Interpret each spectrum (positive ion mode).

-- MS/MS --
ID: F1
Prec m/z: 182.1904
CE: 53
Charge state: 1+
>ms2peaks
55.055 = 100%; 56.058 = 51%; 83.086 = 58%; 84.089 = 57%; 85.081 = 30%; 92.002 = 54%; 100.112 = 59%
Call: The ion is C12H24N+. (p = 1.00). Observed at 3.8 min.
Peaks:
  100.112: C6H14N+ (C6H10 lost)
  83.086: C6H11+ (C6H13N lost)
  55.055: C4H7+

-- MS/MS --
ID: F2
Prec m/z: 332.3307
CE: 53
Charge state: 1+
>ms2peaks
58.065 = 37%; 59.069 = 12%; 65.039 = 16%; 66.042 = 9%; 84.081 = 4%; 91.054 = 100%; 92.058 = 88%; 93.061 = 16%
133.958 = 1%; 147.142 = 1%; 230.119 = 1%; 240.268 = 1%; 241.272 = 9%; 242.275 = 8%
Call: [M]+ of C23H42N: Benzyl-dimethyl-tetradecylammonium, CCCCCCCCCCCCCC[N+](C)(C)Cc1ccccc1, or an isomer much like it. Class: Benzene and substituted derivatives. (p = 0.95). Observed at 3.1 min.
Structure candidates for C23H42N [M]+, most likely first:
  0.95 Benzyl-dimethyl-tetradecylammonium, CCCCCCCCCCCCCC[N+](C)(C)Cc1ccccc1
  0.05 something else
Peaks:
  91.054: C7H7+
  65.039: C5H5+
  58.065: C3H8N+

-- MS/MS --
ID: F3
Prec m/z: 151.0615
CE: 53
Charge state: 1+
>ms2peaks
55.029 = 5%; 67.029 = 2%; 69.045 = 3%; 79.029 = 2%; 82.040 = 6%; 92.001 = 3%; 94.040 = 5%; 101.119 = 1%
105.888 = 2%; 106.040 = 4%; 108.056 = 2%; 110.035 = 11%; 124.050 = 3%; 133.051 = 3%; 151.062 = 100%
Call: The ion is C6H7N4O+. (p = 1.00). Observed at 3.3 min.
Peaks:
  151.062: C6H7N4O+ (precursor)
  133.051: C6H5N4+ (H2O lost)
  124.050: C5H6N3O+ (HCN lost)
  110.035: C4H4N3O+ (C2H3N lost)
  108.056: C5H6N3+ (HNCO lost)
  106.040: C5H4N3+ (CH3NO lost)
  94.040: C4H4N3+ (C2H3NO lost)
  92.001: C4N2O+•
  82.040: C3H4N3+ (C3H3NO lost)
  79.029: C4H3N2+ (C2H4N2O lost)
  69.045: C3H5N2+ (C3H2N2O lost)
  67.029: C3H3N2+ (C3H4N2O lost)
  55.029: C2H3N2+ (C4H4N2O lost)

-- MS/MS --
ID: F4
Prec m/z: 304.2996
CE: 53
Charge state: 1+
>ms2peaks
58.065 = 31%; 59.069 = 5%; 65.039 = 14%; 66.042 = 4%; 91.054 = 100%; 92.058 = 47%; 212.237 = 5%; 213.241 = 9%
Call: [M]+ of C21H38N: Benzododecinium, CCCCCCCCCCCC[N+](C)(C)Cc1ccccc1, or an isomer much like it. Class: Benzene and substituted derivatives. (p = 0.99). Observed at 3.2 min.
Structure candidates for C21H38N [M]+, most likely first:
  0.99 Benzododecinium, CCCCCCCCCCCC[N+](C)(C)Cc1ccccc1
  0.01 something else
Peaks:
  212.237: C14H30N+ (C7H8 lost)
  91.054: C7H7+
  65.039: C5H5+
  58.065: C3H8N+

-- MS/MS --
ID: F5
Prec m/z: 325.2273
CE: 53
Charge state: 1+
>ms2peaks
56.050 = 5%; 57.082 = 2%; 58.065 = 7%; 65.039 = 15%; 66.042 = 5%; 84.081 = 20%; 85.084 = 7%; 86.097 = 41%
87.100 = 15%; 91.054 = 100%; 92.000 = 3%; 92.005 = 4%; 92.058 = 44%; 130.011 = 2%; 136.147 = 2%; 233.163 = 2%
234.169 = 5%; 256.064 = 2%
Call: C21H29N2O, seen as [M]+; assigned to Denatonium, CC[N+](CC)(CC(=O)Nc1c(C)cccc1C)Cc1ccccc1. Class: Carboxylic acids and derivatives. (p = 0.92). Observed at 3.4 min.
Structure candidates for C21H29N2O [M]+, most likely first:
  0.92 Denatonium, CC[N+](CC)(CC(=O)Nc1c(C)cccc1C)Cc1ccccc1
  0.08 something else
Peaks:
  91.054: C7H7+ benzyl/tropylium
  86.097: C5H12N+
  84.081: C5H10N+
  65.039: C5H5+
  58.065: C3H8N+
  56.050: C3H6N+

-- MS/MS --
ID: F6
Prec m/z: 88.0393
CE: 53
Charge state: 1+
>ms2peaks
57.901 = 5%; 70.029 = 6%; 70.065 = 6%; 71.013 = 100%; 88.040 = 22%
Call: The ion is C3H6NO2+. (p = 1.00). Observed at 3.7 min.
Peaks:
  88.040: C3H6NO2+ (precursor)
  71.013: C3H3O2+ (NH3 lost)
  70.029: C3H4NO+ (H2O lost)

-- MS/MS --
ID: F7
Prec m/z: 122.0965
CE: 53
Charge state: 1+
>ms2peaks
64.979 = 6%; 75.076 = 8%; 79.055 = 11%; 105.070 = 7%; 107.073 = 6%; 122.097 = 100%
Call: Ion C8H12N+, likely [M+H]+ of C8H11N; structure open. (p = 0.95). Observed at 3.8 min.
Structure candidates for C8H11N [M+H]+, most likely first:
  0.33 2,5-Xylidine, Cc1ccc(C)c(N)c1
  0.07 3,5-Xylidine, Cc1cc(C)cc(N)c1
  0.05 2,6-Xylidine, Cc1cccc(C)c1N
  0.55 something else
Peaks:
  122.097: C8H12N+ (precursor)
  107.073: C7H9N+•
  105.070: C8H9+ (NH3 lost)
  79.055: C6H7+ (C2H5N lost)

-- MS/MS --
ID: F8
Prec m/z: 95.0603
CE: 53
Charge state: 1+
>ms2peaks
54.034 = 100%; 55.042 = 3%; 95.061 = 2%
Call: The ion is C5H7N2+. (p = 1.00). Observed at 3.1 min.
Peaks:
  95.061: C5H7N2+ (precursor)
  54.034: C3H4N+ (C2H3N lost)

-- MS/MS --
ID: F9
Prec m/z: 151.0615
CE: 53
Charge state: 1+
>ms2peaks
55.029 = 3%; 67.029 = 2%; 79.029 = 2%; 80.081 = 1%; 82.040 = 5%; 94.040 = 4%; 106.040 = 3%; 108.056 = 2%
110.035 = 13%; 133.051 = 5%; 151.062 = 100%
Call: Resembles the [M+H]+ spectrum of Hypoxanthine (O=c1[nH]cnc2[nH]cnc12, m/z 137.0458); the precursor differs by +CH2. That gives C6H6N4O ([M+H]+). Likely change: one more CH2 (methylated form or homolog). The scaffold is a hypothesis. Observed at 3.7 min.
Peaks:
  151.062: C6H7N4O+ (precursor)
  133.051: C6H5N4+ (H2O lost)
  110.035: C4H4N3O+ (C2H3N lost)
  108.056: C5H6N3+ (HNCO lost)
  106.040: C5H4N3+ (CH3NO lost)
  94.040: C4H4N3+ (C2H3NO lost)
  82.040: C3H4N3+ (C3H3NO lost)
  79.029: C4H3N2+ (C2H4N2O lost)
  67.029: C3H3N2+ (C3H4N2O lost)
  55.029: C2H3N2+ (C4H4N2O lost)

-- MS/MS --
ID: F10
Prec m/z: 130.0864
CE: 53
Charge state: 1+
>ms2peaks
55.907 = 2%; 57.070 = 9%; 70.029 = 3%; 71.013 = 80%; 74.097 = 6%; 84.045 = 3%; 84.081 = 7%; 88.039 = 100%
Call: Ion C6H12NO2+, likely [M+H]+ of C6H11NO2; structure open. (p = 0.95). Observed at 3.6 min.
Structure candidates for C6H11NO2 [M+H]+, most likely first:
  0.09 CC(C)NC(=O)C=CO (in silico)
  0.03 3-propoxyprop-2-enamide, CCCOC=CC(N)=O
  0.03 3-hydroxy-N-propylprop-2-enamide, CCCNC(=O)C=CO
  0.85 something else
Peaks:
  88.039: C3H6NO2+ (C3H6 lost)
  84.081: C5H10N+ (CH2O2 lost)
  74.097: C4H12N+ (C2O2 lost)
  71.013: C3H3O2+ (C3H9N lost)
  57.070: C4H9+ (C2H3NO2 lost)

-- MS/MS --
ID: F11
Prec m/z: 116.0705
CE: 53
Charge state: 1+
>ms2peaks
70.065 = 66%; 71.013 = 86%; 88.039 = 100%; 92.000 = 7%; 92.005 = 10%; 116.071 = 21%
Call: Ion C5H10NO2+, likely [M+H]+ of C5H9NO2; structure open. (p = 0.97). Observed at 3.0 min.
Peaks:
  116.071: C5H10NO2+ (precursor)
  88.039: C3H6NO2+ (C2H4 lost)
  71.013: C3H3O2+ (C2H7N lost)
  70.065: C4H8N+ (CH2O2 lost)

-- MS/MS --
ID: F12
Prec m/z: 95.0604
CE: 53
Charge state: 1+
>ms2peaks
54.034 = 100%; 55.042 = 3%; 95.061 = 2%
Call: The ion is C5H7N2+. (p = 1.00). Observed at 3.5 min.
Peaks:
  95.061: C5H7N2+ (precursor)
  54.034: C3H4N+ (C2H3N lost)

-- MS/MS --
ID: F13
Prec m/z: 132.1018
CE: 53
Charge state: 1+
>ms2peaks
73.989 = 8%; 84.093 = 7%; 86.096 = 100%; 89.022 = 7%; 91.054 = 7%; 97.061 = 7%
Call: Ion C6H14NO2+, likely [M+H]+ of C6H13NO2; structure open. (p = 0.95). Observed at 3.2 min.
Structure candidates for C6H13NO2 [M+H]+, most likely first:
  0.33 Leucine, CC(C)CC(N)C(=O)O
  0.67 something else
Peaks:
  86.096: C5H12N+ (CH2O2 lost)

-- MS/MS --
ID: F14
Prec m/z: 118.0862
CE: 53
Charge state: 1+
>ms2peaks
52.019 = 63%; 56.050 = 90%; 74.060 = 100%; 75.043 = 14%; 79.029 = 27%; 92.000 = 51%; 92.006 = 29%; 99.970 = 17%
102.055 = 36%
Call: The ion is C5H12NO2+. (p = 0.99). Observed at 3.0 min.
Peaks:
  102.055: C4H8NO2+ (CH4 lost)
  75.043: C3H7O2+ (C2H5N lost)
  74.060: C3H8NO+ (C2H4O lost)
  56.050: C3H6N+ (C2H6O2 lost)
  52.019: C3H2N+ (C2H10O2 lost)

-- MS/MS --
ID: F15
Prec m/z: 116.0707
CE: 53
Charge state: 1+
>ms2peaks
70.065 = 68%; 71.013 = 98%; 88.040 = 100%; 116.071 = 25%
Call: Ion C5H10NO2+, likely [M+H]+ of C5H9NO2; structure open. (p = 0.97). Observed at 3.5 min.
Peaks:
  116.071: C5H10NO2+ (precursor)
  88.040: C3H6NO2+ (C2H4 lost)
  71.013: C3H3O2+ (C2H7N lost)
  70.065: C4H8N+ (CH2O2 lost)

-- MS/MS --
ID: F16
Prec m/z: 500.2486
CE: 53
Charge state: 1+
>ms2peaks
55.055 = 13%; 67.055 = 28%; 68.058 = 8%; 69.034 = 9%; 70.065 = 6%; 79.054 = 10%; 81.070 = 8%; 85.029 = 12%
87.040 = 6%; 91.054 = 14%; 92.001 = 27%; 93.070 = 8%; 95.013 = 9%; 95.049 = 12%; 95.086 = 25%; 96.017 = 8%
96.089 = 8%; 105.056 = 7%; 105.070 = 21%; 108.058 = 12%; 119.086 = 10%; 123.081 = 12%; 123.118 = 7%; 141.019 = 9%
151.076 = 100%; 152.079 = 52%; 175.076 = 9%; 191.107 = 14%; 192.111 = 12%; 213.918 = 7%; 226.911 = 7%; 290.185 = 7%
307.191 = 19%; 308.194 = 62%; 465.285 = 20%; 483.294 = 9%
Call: Ion C24H38NO10+, likely [M+NH4]+ of C24H34O10; structure open. (p = 0.93). Observed at 2.9 min.
Peaks:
  307.191: C18H27O4+
  191.107: C12H15O2+
  175.076: C11H11O2+
  151.076: C9H11O2+
  141.019: C6H5O4+
  123.118: C9H15+
  123.081: C8H11O+
  119.086: C9H11+
  108.058: C7H8O+•
  105.070: C8H9+
  95.086: C7H11+
  95.049: C6H7O+
  95.013: C5H3O2+
  93.070: C7H9+
  91.054: C7H7+
  85.029: C4H5O2+
  81.070: C6H9+
  79.054: C6H7+
  69.034: C4H5O+
  67.055: C5H7+
  55.055: C4H7+

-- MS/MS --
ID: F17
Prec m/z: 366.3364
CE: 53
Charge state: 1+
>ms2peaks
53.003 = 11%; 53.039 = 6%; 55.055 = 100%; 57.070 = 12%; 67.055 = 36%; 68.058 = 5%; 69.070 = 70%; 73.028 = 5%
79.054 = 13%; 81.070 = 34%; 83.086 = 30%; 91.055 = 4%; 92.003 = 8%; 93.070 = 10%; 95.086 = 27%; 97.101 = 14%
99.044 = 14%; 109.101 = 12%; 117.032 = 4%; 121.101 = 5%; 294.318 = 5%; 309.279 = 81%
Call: The ion is C23H44NO2+. (p = 1.00). Observed at 3.4 min.
Peaks:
  309.279: C20H37O2+ (C3H7N lost)
  121.101: C9H13+
  109.101: C8H13+
  99.044: C5H7O2+
  97.101: C7H13+
  95.086: C7H11+
  93.070: C7H9+
  91.055: C7H7+
  83.086: C6H11+
  81.070: C6H9+
  79.054: C6H7+
  73.028: C3H5O2+
  69.070: C5H9+
  67.055: C5H7+
  57.070: C4H9+
  55.055: C4H7+
  53.039: C4H5+
  53.003: C3HO+

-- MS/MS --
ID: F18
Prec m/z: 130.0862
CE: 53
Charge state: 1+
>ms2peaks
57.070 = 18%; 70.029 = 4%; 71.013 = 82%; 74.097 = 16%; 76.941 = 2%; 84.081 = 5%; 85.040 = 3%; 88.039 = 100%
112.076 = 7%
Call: Ion C6H12NO2+, likely [M+H]+ of C6H11NO2; structure open. (p = 0.95). Observed at 3.2 min.
Structure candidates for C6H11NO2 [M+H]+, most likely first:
  0.09 CC(C)NC(=O)C=CO (in silico)
  0.03 3-propoxyprop-2-enamide, CCCOC=CC(N)=O
  0.03 3-hydroxy-N-propylprop-2-enamide, CCCNC(=O)C=CO
  0.85 something else
Peaks:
  112.076: C6H10NO+ (H2O lost)
  88.039: C3H6NO2+ (C3H6 lost)
  84.081: C5H10N+ (CH2O2 lost)
  74.097: C4H12N+ (C2O2 lost)
  71.013: C3H3O2+ (C3H9N lost)
  57.070: C4H9+ (C2H3NO2 lost)

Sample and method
Sample origin: Mus musculus
Instrument: Thermo Q Exactive Orbitrap
Material: duodenum intestinal content
Sample metadata: chromatography: HILIC; Merck SeQuant ZIC-HILIC (150 x 2.1 mm, 5 µm)
Title: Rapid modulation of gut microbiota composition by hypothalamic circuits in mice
